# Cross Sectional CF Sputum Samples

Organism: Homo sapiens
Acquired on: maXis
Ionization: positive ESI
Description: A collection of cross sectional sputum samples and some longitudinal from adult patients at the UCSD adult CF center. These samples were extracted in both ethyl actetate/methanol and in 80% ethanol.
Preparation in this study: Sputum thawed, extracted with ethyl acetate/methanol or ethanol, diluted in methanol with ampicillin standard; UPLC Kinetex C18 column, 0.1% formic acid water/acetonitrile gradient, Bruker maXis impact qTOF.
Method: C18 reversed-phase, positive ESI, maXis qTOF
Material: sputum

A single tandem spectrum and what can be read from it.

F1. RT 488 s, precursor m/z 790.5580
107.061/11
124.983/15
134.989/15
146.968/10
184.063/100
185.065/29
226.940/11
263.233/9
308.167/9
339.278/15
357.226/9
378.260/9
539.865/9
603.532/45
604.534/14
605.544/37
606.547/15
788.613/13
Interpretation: phosphatidylserine; PS 36:1; C42H80NO10P; [M+H]+. Only the total of carbons and double bonds is known.
Fragment ions: 357.226: C19H33O6+; 603.532: C39H71O4+
